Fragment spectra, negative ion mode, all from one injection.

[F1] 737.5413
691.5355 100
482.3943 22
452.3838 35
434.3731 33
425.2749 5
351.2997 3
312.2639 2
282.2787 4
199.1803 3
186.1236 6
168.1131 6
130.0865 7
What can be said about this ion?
Composition C40H73N4O8-; not identified further. RT 258 s. Collision energy 35.
Assigned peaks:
130.0865 C6H12NO2-
168.1131 C8H14N3O-
186.1236 C8H16N3O2-
282.2787 C18H36NO-
425.2749 C21H37N4O5-
434.3731 C26H48N3O2-
452.3838 C26H50N3O3-
482.3943 C27H52N3O4-
691.5355 C39H71N4O6- (CH2O2 lost)

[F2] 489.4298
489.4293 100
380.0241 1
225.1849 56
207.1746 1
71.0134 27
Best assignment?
Ion formula probably C32H57O3-. RT 259 s. Collision energy 35.
Assigned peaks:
71.0134 C3H3O2-
225.1849 C14H25O2-
489.4293 C32H57O3- precursor

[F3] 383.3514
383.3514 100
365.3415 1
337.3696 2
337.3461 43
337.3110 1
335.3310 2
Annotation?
Composition C24H47O3-; not identified further. RT 259 s. Collision energy 35.
Assigned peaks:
335.3310 C23H43O- (CH4O2 lost)
337.3461 C23H45O- (CH2O2 lost)
383.3514 C24H47O3- precursor

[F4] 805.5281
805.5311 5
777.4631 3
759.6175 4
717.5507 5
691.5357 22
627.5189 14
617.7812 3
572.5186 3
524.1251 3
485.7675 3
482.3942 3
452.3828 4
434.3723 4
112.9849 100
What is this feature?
Composition C41H74N4NaO10-; not identified further. Another ion of the same compound would help confirm this. RT 260 s. Collision energy 35.
Assigned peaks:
112.9849 C2H2NaO4-
691.5357 C39H71N4O6-
805.5311 C41H74N4NaO10- precursor

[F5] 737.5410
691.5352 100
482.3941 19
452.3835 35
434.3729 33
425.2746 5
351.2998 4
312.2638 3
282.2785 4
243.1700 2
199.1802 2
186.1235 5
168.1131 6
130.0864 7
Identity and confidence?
Composition C40H73N4O8-; not identified further. RT 261 s. Collision energy 35.
Assigned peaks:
130.0864 C6H12NO2-
168.1131 C8H14N3O-
186.1235 C8H16N3O2-
425.2746 C21H37N4O5-
434.3729 C26H48N3O2-
452.3835 C26H50N3O3-
482.3941 C27H52N3O4-
691.5352 C39H71N4O6- (CH2O2 lost)

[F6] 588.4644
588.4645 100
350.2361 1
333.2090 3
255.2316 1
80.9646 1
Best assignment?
Composition C33H66NO5S-; not identified further. Likely class: Fatty Acyls. RT 262 s. Collision energy 35.
Assigned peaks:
80.9646 HO3S-
255.2316 C16H31O2-
333.2090 C17H33O4S-
350.2361 C17H36NO4S-
588.4645 C33H66NO5S- precursor

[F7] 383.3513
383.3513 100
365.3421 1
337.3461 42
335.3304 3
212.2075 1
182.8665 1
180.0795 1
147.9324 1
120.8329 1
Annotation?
Composition C24H47O3-; not identified further. RT 263 s. Collision energy 35.
Assigned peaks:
335.3304 C23H43O- (CH4O2 lost)
337.3461 C23H45O- (CH2O2 lost)
383.3513 C24H47O3- precursor

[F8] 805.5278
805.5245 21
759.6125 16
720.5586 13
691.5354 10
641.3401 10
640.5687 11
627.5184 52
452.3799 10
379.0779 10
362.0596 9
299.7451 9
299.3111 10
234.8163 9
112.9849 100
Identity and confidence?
Composition C41H74N4NaO10-; not identified further. Another ion of the same compound would help confirm this. RT 263 s. Collision energy 35.
Assigned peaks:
112.9849 C2H2NaO4-
452.3799 C24H51N3NaO3-
691.5354 C39H71N4O6-
805.5245 C41H74N4NaO10- precursor

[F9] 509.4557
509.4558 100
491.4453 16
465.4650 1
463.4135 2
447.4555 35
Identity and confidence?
Likely formula C32H62O4 ([M-H]-, ion C32H61O4-). RT 264 s. Collision energy 35.
Assigned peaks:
447.4555 C31H59O- (CH2O3 lost)
463.4135 C30H55O3- (C2H6O lost)
491.4453 C32H59O3- (H2O lost)
509.4558 C32H61O4- precursor
Chance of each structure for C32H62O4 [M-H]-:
dotriacontanedioic acid, O=C(O)CCCCCCCCCCCCCCCCCCCCCCCCCCCCCCC(=O)O: 30%
15,16-dimethyltriacontanedioic acid, CC(CCCCCCCCCCCCCC(=O)O)C(C)CCCCCCCCCCCCCC(=O)O: 4%
other: 66%

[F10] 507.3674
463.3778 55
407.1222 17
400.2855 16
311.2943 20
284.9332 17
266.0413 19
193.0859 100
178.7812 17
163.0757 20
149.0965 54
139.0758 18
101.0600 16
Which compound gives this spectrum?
Likely formula C30H52O6 ([M-H]-, ion C30H51O6-). RT 264 s. Collision energy 35.
Assigned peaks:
101.0600 C5H9O2-
139.0758 C8H11O2-
149.0965 C10H13O-
163.0757 C10H11O2-
193.0859 C11H13O3-
311.2943 C20H39O2-
463.3778 C29H51O4- (CO2 lost)

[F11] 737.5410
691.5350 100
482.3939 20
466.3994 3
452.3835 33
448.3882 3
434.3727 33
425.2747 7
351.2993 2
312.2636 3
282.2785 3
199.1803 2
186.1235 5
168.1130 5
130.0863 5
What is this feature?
Composition C40H73N4O8-; not identified further. RT 264 s. Collision energy 35.
Assigned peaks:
130.0863 C6H12NO2-
168.1130 C8H14N3O-
186.1235 C8H16N3O2-
425.2747 C21H37N4O5-
434.3727 C26H48N3O2-
452.3835 C26H50N3O3-
482.3939 C27H52N3O4-
691.5350 C39H71N4O6- (CH2O2 lost)

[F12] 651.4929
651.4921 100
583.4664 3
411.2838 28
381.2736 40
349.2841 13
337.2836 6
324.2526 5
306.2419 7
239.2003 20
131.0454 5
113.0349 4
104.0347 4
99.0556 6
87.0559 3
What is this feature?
Composition C37H67N2O7-; not identified further. RT 265 s. Collision energy 35.
Assigned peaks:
87.0559 C3H7N2O-
99.0556 C4H7N2O-
104.0347 C3H6NO3-
113.0349 C4H5N2O2-
131.0454 C4H7N2O3-
239.2003 C15H27O2-
306.2419 C19H32NO2-
324.2526 C19H34NO3-
337.2836 C20H37N2O2-
349.2841 C21H37N2O2-
381.2736 C21H37N2O4-
411.2838 C22H39N2O5-
583.4664 C33H63N2O6- (C4H4O lost)
651.4921 C37H67N2O7- precursor

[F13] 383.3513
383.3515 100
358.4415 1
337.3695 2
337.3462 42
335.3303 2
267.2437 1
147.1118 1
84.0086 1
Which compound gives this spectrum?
Composition C24H47O3-; not identified further. RT 267 s. Collision energy 35.
Assigned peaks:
335.3303 C23H43O- (CH4O2 lost)
337.3462 C23H45O- (CH2O2 lost)
383.3515 C24H47O3- precursor

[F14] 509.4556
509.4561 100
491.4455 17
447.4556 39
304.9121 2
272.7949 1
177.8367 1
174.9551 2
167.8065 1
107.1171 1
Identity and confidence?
Likely formula C32H62O4 ([M-H]-, ion C32H61O4-). Likely class: Fatty Acyls. RT 267 s. Collision energy 35.
Assigned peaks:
447.4556 C31H59O- (CH2O3 lost)
491.4455 C32H59O3- (H2O lost)
509.4561 C32H61O4- precursor
Chance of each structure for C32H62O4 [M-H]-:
dotriacontanedioic acid, O=C(O)CCCCCCCCCCCCCCCCCCCCCCCCCCCCCCC(=O)O: 30%
15,16-dimethyltriacontanedioic acid, CC(CCCCCCCCCCCCCC(=O)O)C(C)CCCCCCCCCCCCCC(=O)O: 4%
other: 66%

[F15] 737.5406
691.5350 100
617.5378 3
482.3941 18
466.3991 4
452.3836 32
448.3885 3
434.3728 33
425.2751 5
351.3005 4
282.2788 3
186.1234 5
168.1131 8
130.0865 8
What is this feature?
Composition C40H73N4O8-; not identified further. RT 267 s. Collision energy 35.
Assigned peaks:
130.0865 C6H12NO2-
168.1131 C8H14N3O-
186.1234 C8H16N3O2-
425.2751 C21H37N4O5-
434.3728 C26H48N3O2-
452.3836 C26H50N3O3-
466.3991 C27H52N3O3-
482.3941 C27H52N3O4-
691.5350 C39H71N4O6- (CH2O2 lost)

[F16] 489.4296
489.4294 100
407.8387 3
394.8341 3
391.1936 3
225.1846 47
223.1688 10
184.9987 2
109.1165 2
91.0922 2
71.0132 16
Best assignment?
Composition C32H57O3-; not identified further. May be an in-source fragment. RT 269 s. Collision energy 35.
Assigned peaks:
71.0132 C3H3O2-
223.1688 C14H23O2-
225.1846 C14H25O2-
489.4294 C32H57O3- precursor

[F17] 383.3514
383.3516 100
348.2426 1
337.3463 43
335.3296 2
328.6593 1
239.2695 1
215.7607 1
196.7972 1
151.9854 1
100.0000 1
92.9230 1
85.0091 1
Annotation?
Composition C24H47O3-; not identified further. Likely class: Fatty Acyls. RT 270 s. Collision energy 35.
Assigned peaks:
335.3296 C23H43O- (CH4O2 lost)
337.3463 C23H45O- (CH2O2 lost)
383.3516 C24H47O3- precursor

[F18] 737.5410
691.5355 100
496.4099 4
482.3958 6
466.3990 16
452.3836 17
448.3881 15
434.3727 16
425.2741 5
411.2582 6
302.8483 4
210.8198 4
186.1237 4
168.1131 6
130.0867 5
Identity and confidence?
Composition C40H73N4O8-; not identified further. RT 271 s. Collision energy 35.
Assigned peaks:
130.0867 C6H12NO2-
168.1131 C8H14N3O-
186.1237 C8H16N3O2-
411.2582 C20H35N4O5-
425.2741 C21H37N4O5-
434.3727 C26H48N3O2-
448.3881 C27H50N3O2-
452.3836 C26H50N3O3-
466.3990 C27H52N3O3-
496.4099 C28H54N3O4-
691.5355 C39H71N4O6- (CH2O2 lost)

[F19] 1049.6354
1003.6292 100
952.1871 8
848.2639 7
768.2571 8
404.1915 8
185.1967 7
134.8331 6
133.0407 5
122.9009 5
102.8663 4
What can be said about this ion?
No confident match or formula. RT 272 s. Collision energy 35.

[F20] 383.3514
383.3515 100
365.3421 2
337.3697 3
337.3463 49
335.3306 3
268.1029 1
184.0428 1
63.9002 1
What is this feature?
Composition C24H47O3-; not identified further. RT 274 s. Collision energy 35.
Assigned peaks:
335.3306 C23H43O- (CH4O2 lost)
337.3463 C23H45O- (CH2O2 lost)
383.3515 C24H47O3- precursor

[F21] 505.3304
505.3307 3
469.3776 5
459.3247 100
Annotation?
Composition C33H45O4-; not identified further. RT 276 s. Collision energy 35.
Assigned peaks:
459.3247 C32H43O2- (CH2O2 lost)
505.3307 C33H45O4- precursor

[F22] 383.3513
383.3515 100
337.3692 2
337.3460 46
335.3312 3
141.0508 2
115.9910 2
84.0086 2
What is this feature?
Composition C24H47O3-; not identified further. Likely class: Fatty Acyls. RT 277 s. Collision energy 35.
Assigned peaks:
337.3460 C23H45O- (CH2O2 lost)
383.3515 C24H47O3- precursor

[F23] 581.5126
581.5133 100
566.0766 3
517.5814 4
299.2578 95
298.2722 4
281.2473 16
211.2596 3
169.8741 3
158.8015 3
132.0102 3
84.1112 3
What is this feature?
Likely formula C36H70O5 ([M-H]-, ion C36H69O5-). RT 278 s. Collision energy 35.
Assigned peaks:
281.2473 C18H33O2-
299.2578 C18H35O3-
581.5133 C36H69O5- precursor
Chance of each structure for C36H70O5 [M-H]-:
12-(12-hydroxyoctadecanoyloxy)octadecanoic acid, CCCCCCC(O)CCCCCCCCCCC(=O)OC(CCCCCC)CCCCCCCCCCC(=O)O: 30%
12-(7-hydroxyoctadecanoyloxy)octadecanoic acid, CCCCCCCCCCCC(O)CCCCCC(=O)OC(CCCCCC)CCCCCCCCCCC(=O)O: 27%
4-(12-hydroxyoctadecanoyloxy)octadecanoic acid, CCCCCCCCCCCCCCC(CCC(=O)O)OC(=O)CCCCCCCCCCC(O)CCCCCC: 9%
2-(12-hydroxyoctadecanoyloxy)octadecanoic acid, CCCCCCCCCCCCCCCCC(OC(=O)CCCCCCCCCCC(O)CCCCCC)C(=O)O: 7%
other: 27%

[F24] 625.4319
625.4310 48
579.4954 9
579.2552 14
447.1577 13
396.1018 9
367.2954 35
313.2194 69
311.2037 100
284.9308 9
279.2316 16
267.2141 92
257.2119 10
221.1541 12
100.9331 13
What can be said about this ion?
Unassigned. RT 279 s. Collision energy 35.

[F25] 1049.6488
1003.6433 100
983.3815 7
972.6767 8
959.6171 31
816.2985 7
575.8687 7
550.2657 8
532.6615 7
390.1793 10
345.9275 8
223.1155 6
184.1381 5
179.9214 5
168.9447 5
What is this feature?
Unassigned. RT 280 s. Collision energy 35.

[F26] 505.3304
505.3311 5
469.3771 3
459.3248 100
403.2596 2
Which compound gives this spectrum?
Composition C33H45O4-; not identified further. RT 282 s. Collision energy 35.
Assigned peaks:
459.3248 C32H43O2- (CH2O2 lost)
505.3311 C33H45O4- precursor

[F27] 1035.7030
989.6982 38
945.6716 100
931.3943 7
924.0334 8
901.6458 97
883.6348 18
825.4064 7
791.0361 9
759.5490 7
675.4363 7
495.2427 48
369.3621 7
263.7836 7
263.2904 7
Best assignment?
Not annotated. RT 282 s. Collision energy 35.

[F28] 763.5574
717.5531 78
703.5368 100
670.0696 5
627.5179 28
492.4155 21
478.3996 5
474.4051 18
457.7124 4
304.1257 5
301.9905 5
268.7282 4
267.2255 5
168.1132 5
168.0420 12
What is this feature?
Composition C40H80N2O9P-; not identified further. RT 284 s. Collision energy 35.
Assigned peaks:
168.0420 C4H11NO4P-
474.4051 C27H57NO3P-
478.3996 C26H57NO4P-
492.4155 C27H59NO4P-
703.5368 C38H76N2O7P- (C2H4O2 lost)
717.5531 C39H78N2O7P- (CH2O2 lost)

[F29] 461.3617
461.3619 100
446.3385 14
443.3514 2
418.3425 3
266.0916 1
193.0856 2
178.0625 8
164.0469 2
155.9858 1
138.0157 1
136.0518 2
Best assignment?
Composition C29H49O4-; not identified further. RT 286 s. Collision energy 35.
Assigned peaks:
136.0518 C8H8O2-•
164.0469 C9H8O3-•
178.0625 C10H10O3-•
193.0856 C11H13O3-
418.3425 C27H46O3-•
443.3514 C29H47O3- (H2O lost)
446.3385 C28H46O4-•
461.3619 C29H49O4- precursor

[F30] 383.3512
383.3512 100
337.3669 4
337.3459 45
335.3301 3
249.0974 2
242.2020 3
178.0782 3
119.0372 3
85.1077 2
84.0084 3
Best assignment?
Composition C24H47O3-; not identified further. RT 288 s. Collision energy 35.
Assigned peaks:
335.3301 C23H43O- (CH4O2 lost)
337.3459 C23H45O- (CH2O2 lost)
383.3512 C24H47O3- precursor

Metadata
Source: Homo sapiens
Instrument: Obitrap ID-X Tribrid
Study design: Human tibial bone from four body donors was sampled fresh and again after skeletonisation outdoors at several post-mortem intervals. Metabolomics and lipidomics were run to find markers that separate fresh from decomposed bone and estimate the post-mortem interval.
Sample: material: tibial bone; time: 872 days post-mortem; method: HILIC, negative ESI, metabolomics; clinical group: deceased body donor; decomposition stage: Skeletonised
Title: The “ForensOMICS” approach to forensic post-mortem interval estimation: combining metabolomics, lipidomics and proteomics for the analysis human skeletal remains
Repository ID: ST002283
